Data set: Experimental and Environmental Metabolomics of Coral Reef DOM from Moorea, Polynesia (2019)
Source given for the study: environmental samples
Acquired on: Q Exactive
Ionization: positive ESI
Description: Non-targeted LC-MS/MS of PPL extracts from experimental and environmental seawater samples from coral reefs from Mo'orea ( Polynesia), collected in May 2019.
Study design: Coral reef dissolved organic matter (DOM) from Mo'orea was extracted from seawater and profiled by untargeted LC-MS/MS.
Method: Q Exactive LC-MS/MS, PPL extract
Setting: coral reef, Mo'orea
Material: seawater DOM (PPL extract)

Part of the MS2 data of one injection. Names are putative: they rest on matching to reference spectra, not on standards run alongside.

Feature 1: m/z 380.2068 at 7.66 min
strong (>30%): 363.181 [C20H27O6+ (NH3 lost)] 345.170 [C20H25O5+ (H2O + NH3 lost)] 327.160 [C20H23O4+ (2 H2O + NH3 lost)] 317.175 [C19H25O4+ (CH5NO2 lost)] 299.164 [C19H23O3+ (CH7NO3 lost)]
medium (5-30%): 380.212 303.159 [C18H23O4+ (C2H7NO2 lost)] 285.149 [C18H21O3+ (C2H9NO3 lost)] 281.154 [C19H21O2+ (CH9NO4 lost)] 271.170 [C18H23O2+] 257.154 [C17H21O2+] 243.138 [C16H19O2+] 161.081 [C7H13O4+] 87.044 [C4H7O2+]
Annotation: Likely formula C20H26O6 ([M+NH4]+, ion C20H30NO6+). Confidence 0.97.

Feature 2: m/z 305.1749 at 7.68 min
strong (>30%): 305.175 [C18H25O4+ (precursor)] 287.164 [C18H23O3+ (H2O lost)] 259.170 [C17H23O2+ (CH2O2 lost)]
medium (5-30%): 287.128 269.154 [C18H21O2+ (2 H2O lost)] 245.154 [C16H21O2+ (C2H4O2 lost)] 227.143 [C16H19O+ (C2H6O3 lost)] 203.107 [C13H15O2+] 199.149 [C15H19+] 171.117 [C13H15+] 159.117 [C12H15+] 157.101 [C12H13+] 119.086 [C9H11+] 107.086 [C8H11+]
Annotation: Composition C18H25O4+; not identified further. Confidence 1.00.

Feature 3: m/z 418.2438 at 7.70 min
strong (>30%): 201.112 [C10H17O4+] 129.055 [C6H9O3+] 111.044 [C6H7O2+]
medium (5-30%): 401.219 329.160 [C16H25O7+ (C4H11NO lost)] 255.159 [C14H23O4+] 183.102 [C10H15O3+] 147.065 [C6H11O4+] 101.060 [C5H9O2+] 89.060 [C4H9O2+] 83.049 [C5H7O+]
weak (<5%): 272.259 [C16H34NO2+] 135.081 [C9H11O+] 107.085
Annotation: Composition C20H36NO8+; not identified further. Confidence 1.00.

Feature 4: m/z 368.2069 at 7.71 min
strong (>30%): 351.180 [C19H27O6+ (NH3 lost)] 333.170 [C19H25O5+ (H2O + NH3 lost)] 315.159 [C19H23O4+ (2 H2O + NH3 lost)] 305.175 [C18H25O4+ (CH5NO2 lost)] 287.164 [C18H23O3+ (CH7NO3 lost)]
medium (5-30%): 333.206 319.154 [C18H23O5+ (CH7NO lost)] 315.196 291.159 [C17H23O4+ (C2H7NO2 lost)] 273.149 [C17H21O3+ (C2H9NO3 lost)] 269.154 [C18H21O2+ (CH9NO4 lost)] 259.169 [C17H23O2+] 245.154 [C16H21O2+] 227.143 [C16H19O+]
Annotation: Likely formula C19H26O6 ([M+NH4]+, ion C19H30NO6+). Confidence 0.96.

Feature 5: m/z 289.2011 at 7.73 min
strong (>30%): 143.070 [C7H11O3+]
medium (5-30%): 271.107 253.180 [C15H25O3+ (2 H2O lost)] 221.154 [C14H21O2+ (CH8O3 lost)] 193.159 [C13H21O+ (C2H8O4 lost)] 175.148 [C13H19+] 161.133 [C12H17+] 129.055 [C6H9O3+] 113.096 [C7H13O+] 111.044 [C6H7O2+] 99.080 [C6H11O+] 95.086 [C7H11+] 83.049 [C5H7O+] 81.070 [C6H9+]
Annotation: Likely formula C15H28O5 ([M+H]+, ion C15H29O5+). Confidence 0.99.

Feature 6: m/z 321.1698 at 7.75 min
strong (>30%): 321.169 [C18H25O5+ (precursor)] 303.196 303.159 [C18H23O4+ (H2O lost)] 285.185 285.149 [C18H21O3+ (2 H2O lost)] 275.164 [C17H23O3+ (CH2O2 lost)] 257.154 [C17H21O2+ (CH2O2 + H2O lost)] 243.138 [C16H19O2+ (C2H6O3 lost)] 179.107 [C11H15O2+] 159.117 [C12H15+] 157.101 [C12H13+] 133.101 [C10H13+] 121.101 [C9H13+] 107.086 [C8H11+]
Annotation: Likely formula C18H24O5 ([M+H]+, ion C18H25O5+). Confidence 0.90.

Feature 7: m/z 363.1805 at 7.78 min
strong (>30%): 363.180 [C20H27O6+ (precursor)] 345.170 [C20H25O5+ (H2O lost)] 327.159 [C20H23O4+ (2 H2O lost)] 317.175 [C19H25O4+ (CH2O2 lost)] 303.159 [C18H23O4+ (C2H4O2 lost)] 299.164 [C19H23O3+ (CH2O2 + H2O lost)] 285.149 [C18H21O3+ (C2H6O3 lost)] 119.086 [C9H11+] 93.070 [C7H9+]
medium (5-30%): 171.117 [C13H15+] 133.101 [C10H13+] 109.101 [C8H13+] 107.086 [C8H11+] 95.086 [C7H11+]
Annotation: Composition C20H27O6+; not identified further. Confidence 1.00.

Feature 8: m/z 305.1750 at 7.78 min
strong (>30%): 305.175 [C18H25O4+ (precursor)] 287.164 [C18H23O3+ (H2O lost)] 259.169 [C17H23O2+ (CH2O2 lost)]
medium (5-30%): 269.154 [C18H21O2+ (2 H2O lost)] 245.154 [C16H21O2+ (C2H4O2 lost)] 241.159 [C17H21O+ (CH2O2 + H2O lost)] 227.143 [C16H19O+ (C2H6O3 lost)] 185.133 [C14H17+] 171.117 [C13H15+] 159.117 [C12H15+] 157.101 [C12H13+] 145.101 [C11H13+] 119.086 [C9H11+] 107.086 [C8H11+]
Annotation: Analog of parthenolide (C=C1C(=O)OC2C1CCC(C)=CCCC1(C)OC21); mass difference +56.0262, +C3H4O. (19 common, 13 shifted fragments) Formula C18H24O4, [M+H]+. The formula is firmer than the structure.

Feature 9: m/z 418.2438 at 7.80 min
strong (>30%): 201.112 [C10H17O4+] 129.055 [C6H9O3+] 111.044 [C6H7O2+]
medium (5-30%): 401.219 329.160 [C16H25O7+ (C4H11NO lost)] 183.102 [C10H15O3+] 147.065 [C6H11O4+] 101.060 [C5H9O2+] 83.049 [C5H7O+]
weak (<5%): 383.184 311.151 255.158 138.055 104.107
Annotation: Composition C20H36NO8+; not identified further. Confidence 1.00.

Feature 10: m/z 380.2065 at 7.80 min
strong (>30%): 363.181 [C20H27O6+ (NH3 lost)] 345.170 [C20H25O5+ (H2O + NH3 lost)] 327.159 [C20H23O4+ (2 H2O + NH3 lost)] 317.175 [C19H25O4+ (CH5NO2 lost)] 299.164 [C19H23O3+ (CH7NO3 lost)]
medium (5-30%): 380.210 [C20H30NO6+ (precursor)] 363.142 345.207 313.145 303.159 [C18H23O4+ (C2H7NO2 lost)] 285.149 [C18H21O3+ (C2H9NO3 lost)] 281.154 [C19H21O2+ (CH9NO4 lost)] 271.169 [C18H23O2+] 257.154 [C17H21O2+]
Annotation: Likely formula C20H26O6 ([M+NH4]+, ion C20H30NO6+). Confidence 0.97.

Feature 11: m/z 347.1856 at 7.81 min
strong (>30%): 347.185 [C20H27O5+ (precursor)] 329.175 [C20H25O4+ (H2O lost)] 311.164 [C20H23O3+ (2 H2O lost)] 301.180 [C19H25O3+ (CH2O2 lost)] 283.169 [C19H23O2+ (CH2O2 + H2O lost)] 119.086 [C9H11+] 107.086 [C8H11+]
medium (5-30%): 287.165 [C18H23O3+ (C2H4O2 lost)] 269.154 [C18H21O2+ (C2H6O3 lost)] 157.101 [C12H13+] 149.096 [C10H13O+] 145.101 [C11H13+] 95.086 [C7H11+] 81.070 [C6H9+]
Annotation: Composition C20H27O5+; not identified further. Confidence 1.00.

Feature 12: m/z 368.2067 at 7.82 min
strong (>30%): 351.180 [C19H27O6+ (NH3 lost)] 333.170 [C19H25O5+ (H2O + NH3 lost)] 315.159 [C19H23O4+ (2 H2O + NH3 lost)] 305.175 [C18H25O4+ (CH5NO2 lost)] 287.164 [C18H23O3+ (CH7NO3 lost)] 273.149 [C17H21O3+ (C2H9NO3 lost)]
medium (5-30%): 333.206 319.154 [C18H23O5+ (CH7NO lost)] 315.195 291.159 [C17H23O4+ (C2H7NO2 lost)] 269.153 [C18H21O2+ (CH9NO4 lost)] 259.170 [C17H23O2+] 255.138 [C17H19O2+] 245.154 [C16H21O2+]
Annotation: Likely formula C19H26O6 ([M+NH4]+, ion C19H30NO6+). Confidence 0.97.

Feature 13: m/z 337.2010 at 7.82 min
strong (>30%): 337.200 [C19H29O5+ (precursor)] 235.133 [C14H19O3+] 151.075 [C9H11O2+]
medium (5-30%): 319.190 [C19H27O4+ (H2O lost)] 319.153 217.122 [C14H17O2+] 207.135 189.127 [C13H17O+] 175.112 [C12H15O+] 145.101 [C11H13+] 121.101 [C9H13+] 119.085 [C9H11+] 107.086 [C8H11+] 97.028 [C5H5O2+]
Annotation: Composition C19H29O5+; not identified further. Confidence 1.00.

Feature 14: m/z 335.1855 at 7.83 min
strong (>30%): 335.185 [C19H27O5+ (precursor)] 317.211 317.175 [C19H25O4+ (H2O lost)] 299.201 299.164 [C19H23O3+ (2 H2O lost)] 271.169 [C18H23O2+ (CH2O2 + H2O lost)] 171.117 [C13H15+] 145.101 [C11H13+] 143.086 [C11H11+] 133.101 [C10H13+] 119.086 [C9H11+] 109.101 [C8H13+] 107.086 [C8H11+] 95.086 [C7H11+]
Annotation: Composition C19H27O5+; not identified further. Confidence 1.00.

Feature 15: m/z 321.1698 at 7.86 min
strong (>30%): 321.170 [C18H25O5+ (precursor)] 303.196 303.159 [C18H23O4+ (H2O lost)] 285.149 [C18H21O3+ (2 H2O lost)] 275.164 [C17H23O3+ (CH2O2 lost)] 261.149 [C16H21O3+ (C2H4O2 lost)] 257.154 [C17H21O2+ (CH2O2 + H2O lost)] 243.138 [C16H19O2+ (C2H6O3 lost)] 173.133 [C13H17+] 159.117 [C12H15+] 145.101 [C11H13+] 133.101 [C10H13+] 119.086 [C9H11+] 107.086 [C8H11+]
Annotation: Likely formula C18H24O5 ([M+H]+, ion C18H25O5+). Confidence 0.90.

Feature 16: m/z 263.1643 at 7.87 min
strong (>30%): 263.164 [C16H23O3+ (precursor)] 245.154 [C16H21O2+ (H2O lost)]
medium (5-30%): 245.117 217.158 [C15H21O+ (CH2O2 lost)] 217.123 203.143 [C14H19O+ (C2H4O2 lost)] 203.107 [C13H15O2+ (C3H8O lost)] 171.117 [C13H15+ (C3H8O3 lost)] 161.096 [C11H13O+] 159.117 [C12H15+] 157.101 [C12H13+] 133.101 [C10H13+] 119.086 [C9H11+] 107.086 [C8H11+]
Annotation: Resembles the [M+H]+ spectrum of Damsin (C=C1C(=O)OC2C1CCC(C)C1CCC(=O)C12C, m/z 249.1485); the precursor differs by +CH2. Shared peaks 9, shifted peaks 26. Likely C16H22O3, observed as [M+H]+. The scaffold is a hypothesis.

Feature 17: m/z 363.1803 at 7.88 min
strong (>30%): 363.179 [C20H27O6+ (precursor)] 345.207 345.170 [C20H25O5+ (H2O lost)] 327.196 327.159 [C20H23O4+ (2 H2O lost)] 317.175 [C19H25O4+ (CH2O2 lost)] 299.164 [C19H23O3+ (CH2O2 + H2O lost)] 285.149 [C18H21O3+ (C2H6O3 lost)] 257.153 [C17H21O2+] 229.086 [C14H13O3+] 145.101 [C11H13+] 109.101 [C8H13+] 107.086 [C8H11+] 95.086 [C7H11+]
Annotation: Composition C20H27O6+; not identified further. Confidence 1.00.

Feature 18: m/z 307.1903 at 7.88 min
strong (>30%): 307.190 [C18H27O4+ (precursor)] 289.180 [C18H25O3+ (H2O lost)] 289.144 275.128 271.169 [C18H23O2+ (2 H2O lost)] 247.133 229.123 189.127 [C13H17O+] 179.107 [C11H15O2+] 159.117 [C12H15+] 133.101 [C10H13+] 119.086 [C9H11+] 107.085 [C8H11+] 95.086 [C7H11+]
Annotation: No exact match. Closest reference: 12,15-dihydroxy-7-methyl-8-oxabicyclo[11.3.0]hexadeca-2,10-dien-9-one, CC1CCCC=CC2CC(O)CC2C(O)C=CC(=O)O1 ([M+H-H2O]+ 263.1642), shifted by +44.0262 (+C2H4O). (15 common, 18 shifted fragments) That gives C18H27O4+. Treat the relationship as a lead only.

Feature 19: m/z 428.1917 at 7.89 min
strong (>30%): 263.092 [C14H15O5+] 149.023 [C8H5O3+] 115.075 [C6H11O2+] 113.060 [C6H9O2+]
medium (5-30%): 393.192 393.153 379.176 375.178 361.164 347.185 315.159 [C19H23O4+] 279.086 [C14H15O6+] 97.065 [C6H9O+] 95.049 [C6H7O+]
Annotation: Likely formula C20H26O9 ([M+NH4]+, ion C20H30NO9+). Confidence 0.92.

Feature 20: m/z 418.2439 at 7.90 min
strong (>30%): 201.112 [C10H17O4+] 129.055 [C6H9O3+] 111.044 [C6H7O2+]
medium (5-30%): 401.219 329.160 [C16H25O7+ (C4H11NO lost)] 255.159 [C14H23O4+] 183.102 [C10H15O3+] 147.065 [C6H11O4+] 101.060 [C5H9O2+] 83.049 [C5H7O+]
weak (<5%): 311.149 109.065 107.085 89.060
Annotation: Composition C20H36NO8+; not identified further. Confidence 1.00.

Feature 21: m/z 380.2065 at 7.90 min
strong (>30%): 363.181 [C20H27O6+ (NH3 lost)] 345.170 [C20H25O5+ (H2O + NH3 lost)] 327.159 [C20H23O4+ (2 H2O + NH3 lost)] 317.175 [C19H25O4+ (CH5NO2 lost)] 299.164 [C19H23O3+ (CH7NO3 lost)]
medium (5-30%): 380.207 [C20H30NO6+ (precursor)] 345.207 303.159 [C18H23O4+ (C2H7NO2 lost)] 285.149 [C18H21O3+ (C2H9NO3 lost)] 281.153 [C19H21O2+ (CH9NO4 lost)] 271.169 [C18H23O2+] 119.086 [C9H11+] 113.096 [C7H13O+] 95.086 [C7H11+]
Annotation: Likely formula C20H26O6 ([M+NH4]+, ion C20H30NO6+). Confidence 0.95.

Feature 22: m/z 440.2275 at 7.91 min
strong (>30%): 405.190 [C22H29O7+ (H2O + NH3 lost)] 229.143 [C12H21O4+] 157.122 [C9H17O2+] 89.060 [C4H9O2+]
medium (5-30%): 423.204 387.178 377.199 359.185 [C21H27O5+ (CH7NO3 lost)] 135.117 [C10H15+] 133.086 [C6H13O3+] 115.076 [C6H11O2+] 107.086 [C8H11+] 99.081 [C6H11O+] 81.070 [C6H9+]
Annotation: Likely formula C22H30O8 ([M+NH4]+, ion C22H34NO8+). Confidence 0.93.

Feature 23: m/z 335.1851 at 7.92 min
strong (>30%): 335.186 [C19H27O5+ (precursor)] 317.212 317.176 [C19H25O4+ (H2O lost)] 299.202 299.165 [C19H23O3+ (2 H2O lost)] 257.154 [C17H21O2+ (C2H6O3 lost)] 173.133 [C13H17+] 159.117 [C12H15+] 133.101 [C10H13+] 121.101 [C9H13+] 119.086 [C9H11+] 109.101 [C8H13+] 107.086 [C8H11+] 95.085 [C7H11+]
Annotation: Composition C19H27O5+; not identified further. Confidence 1.00.

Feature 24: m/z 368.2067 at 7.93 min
strong (>30%): 351.181 [C19H27O6+ (NH3 lost)] 333.207 333.170 [C19H25O5+ (H2O + NH3 lost)] 319.155 [C18H23O5+ (CH7NO lost)] 315.159 [C19H23O4+ (2 H2O + NH3 lost)] 305.175 [C18H25O4+ (CH5NO2 lost)] 291.159 [C17H23O4+ (C2H7NO2 lost)] 287.164 [C18H23O3+ (CH7NO3 lost)] 273.148 [C17H21O3+ (C2H9NO3 lost)] 255.138 [C17H19O2+]
medium (5-30%): 315.196 259.170 [C17H23O2+] 245.154 [C16H21O2+] 227.144 [C16H19O+]
Annotation: Likely formula C19H26O6 ([M+NH4]+, ion C19H30NO6+). Confidence 0.98.

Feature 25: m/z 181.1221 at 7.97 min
strong (>30%): 181.122 [C11H17O2+ (precursor)]
medium (5-30%): 163.112 [C11H15O+ (H2O lost)] 145.101 [C11H13+ (2 H2O lost)] 135.117 [C10H15+ (CH2O2 lost)] 121.101 [C9H13+ (C2H4O2 lost)] 107.085 [C8H11+ (C3H6O2 lost)] 95.086 [C7H11+ (C4H6O2 lost)] 93.070 [C7H9+ (C4H8O2 lost)]
weak (<5%): 139.075 [C8H11O2+ (C3H6 lost)] 125.060 [C7H9O2+ (C4H8 lost)] 123.080 [C8H11O+ (C3H6O lost)] 121.065 [C8H9O+ (C3H8O lost)] 81.070 [C6H9+] 79.054 [C6H7+]
Annotation: Neutral formula C11H16O2 ([M+H]+); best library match Dihydroactinidiolide, SMILES CC1(C)CCCC2(C)OC(=O)C=C12. Class: Organoheterocyclic compounds / Benzofurans.

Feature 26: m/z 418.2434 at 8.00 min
strong (>30%): 201.112 [C10H17O4+] 129.055 [C6H9O3+] 111.044 [C6H7O2+]
medium (5-30%): 401.219 329.160 [C16H25O7+ (C4H11NO lost)] 255.159 [C14H23O4+] 224.165 [C13H22NO2+] 206.154 [C13H20NO+] 183.102 [C10H15O3+] 147.065 [C6H11O4+] 101.060 [C5H9O2+] 83.049 [C5H7O+]
weak (<5%): 107.086 89.060 [C4H9O2+]
Annotation: Composition C20H36NO8+; not identified further. Confidence 1.00.

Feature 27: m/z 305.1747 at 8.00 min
strong (>30%): 305.175 [C18H25O4+ (precursor)] 287.164 [C18H23O3+ (H2O lost)]
medium (5-30%): 269.154 [C18H21O2+ (2 H2O lost)] 259.170 [C17H23O2+ (CH2O2 lost)] 245.154 [C16H21O2+ (C2H4O2 lost)] 241.159 [C17H21O+ (CH2O2 + H2O lost)] 227.143 [C16H19O+ (C2H6O3 lost)] 199.148 171.117 [C13H15+] 159.117 [C12H15+] 157.101 [C12H13+] 121.101 [C9H13+] 119.086 [C9H11+] 107.086 [C8H11+]
Annotation: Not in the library, but it fragments like parthenolide (C=C1C(=O)OC2C1CCC(C)=CCCC1(C)OC21) offset by +56.0262 = +C3H4O. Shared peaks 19, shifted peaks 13. Ion C18H25O4+, neutral C18H24O4. The scaffold is a hypothesis.

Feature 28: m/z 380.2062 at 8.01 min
strong (>30%): 363.180 [C20H27O6+ (NH3 lost)] 345.170 [C20H25O5+ (H2O + NH3 lost)] 327.159 [C20H23O4+ (2 H2O + NH3 lost)] 317.175 [C19H25O4+ (CH5NO2 lost)] 299.164 [C19H23O3+ (CH7NO3 lost)] 285.149 [C18H21O3+ (C2H9NO3 lost)]
medium (5-30%): 380.208 [C20H30NO6+ (precursor)] 327.196 317.138 [C18H21O5+ (C2H9NO lost)] 303.159 [C18H23O4+ (C2H7NO2 lost)] 281.154 [C19H21O2+ (CH9NO4 lost)] 271.169 [C18H23O2+] 257.154 [C17H21O2+] 107.086 [C8H11+]
Annotation: Likely formula C20H26O6 ([M+NH4]+, ion C20H30NO6+). Confidence 0.97.

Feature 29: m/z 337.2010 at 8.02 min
strong (>30%): 337.201 [C19H29O5+ (precursor)] 235.133 [C14H19O3+] 151.075 [C9H11O2+]
medium (5-30%): 319.191 [C19H27O4+ (H2O lost)] 305.175 [C18H25O4+ (CH4O lost)] 217.122 [C14H17O2+] 207.138 [C13H19O2+] 189.127 [C13H17O+] 175.112 [C12H15O+] 161.096 [C11H13O+] 133.101 [C10H13+] 121.101 [C9H13+] 107.086 [C8H11+] 97.028 [C5H5O2+]
Annotation: Composition C19H29O5+; not identified further. Confidence 1.00.

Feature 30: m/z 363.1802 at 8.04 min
strong (>30%): 363.180 [C20H27O6+ (precursor)] 345.207 345.170 [C20H25O5+ (H2O lost)] 327.159 [C20H23O4+ (2 H2O lost)] 317.175 [C19H25O4+ (CH2O2 lost)] 299.164 [C19H23O3+ (CH2O2 + H2O lost)] 285.149 [C18H21O3+ (C2H6O3 lost)] 257.153 [C17H21O2+] 171.117 [C13H15+] 157.101 [C12H13+] 133.101 [C10H13+] 107.086 [C8H11+] 105.070 [C8H9+] 83.049 [C5H7O+]
Annotation: Composition C20H27O6+; not identified further. Confidence 1.00.

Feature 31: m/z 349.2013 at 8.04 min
strong (>30%): 349.201 [C20H29O5+ (precursor)] 331.191 [C20H27O4+ (H2O lost)] 331.154 313.180 [C20H25O3+ (2 H2O lost)] 285.185 [C19H25O2+ (CH2O2 + H2O lost)] 271.169 [C18H23O2+ (C2H6O3 lost)] 145.101 [C11H13+] 133.101 [C10H13+] 119.085 [C9H11+] 109.101 [C8H13+] 107.086 [C8H11+] 95.086 [C7H11+]
medium (5-30%): 229.122 [C15H17O2+] 81.070 [C6H9+]
Annotation: Likely formula C20H28O5 ([M+H]+, ion C20H29O5+). Confidence 0.89.

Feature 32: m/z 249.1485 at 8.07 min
strong (>30%): 249.148 [C15H21O3+ (precursor)] 109.065 [C7H9O+] 99.044 [C5H7O2+]
medium (5-30%): 231.137 [C15H19O2+ (H2O lost)] 231.102 203.143 [C14H19O+ (CH2O2 lost)] 203.107 [C13H15O2+ (C2H6O lost)] 189.091 [C12H13O2+ (C3H8O lost)] 185.096 [C13H13O+ (C2H8O2 lost)] 175.112 [C12H15O+ (C3H6O2 lost)] 157.101 [C12H13+ (C3H8O3 lost)] 151.075 [C9H11O2+ (C6H10O lost)] 137.060 [C8H9O2+] 127.039 [C6H7O3+]
Annotation: Composition C15H21O3+; not identified further. Confidence 1.00.

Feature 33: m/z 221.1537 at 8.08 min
strong (>30%): 221.153 [C14H21O2+ (precursor)] 193.159 [C13H21O+ (CO lost)] 177.127 [C12H17O+ (C2H4O lost)] 175.112 [C12H15O+ (C2H6O lost)] 161.133 [C12H17+ (C2H4O2 lost)] 161.096 [C11H13O+ (C3H8O lost)] 133.101 [C10H13+ (C4H8O2 lost)] 119.086 [C9H11+] 99.044 [C5H7O2+]
medium (5-30%): 203.143 [C14H19O+ (H2O lost)] 203.106 175.148 [C13H19+ (CH2O2 lost)] 147.117 [C11H15+ (C3H6O2 lost)] 105.070 [C8H9+]
Annotation: Composition C14H21O2+; not identified further. Confidence 1.00.
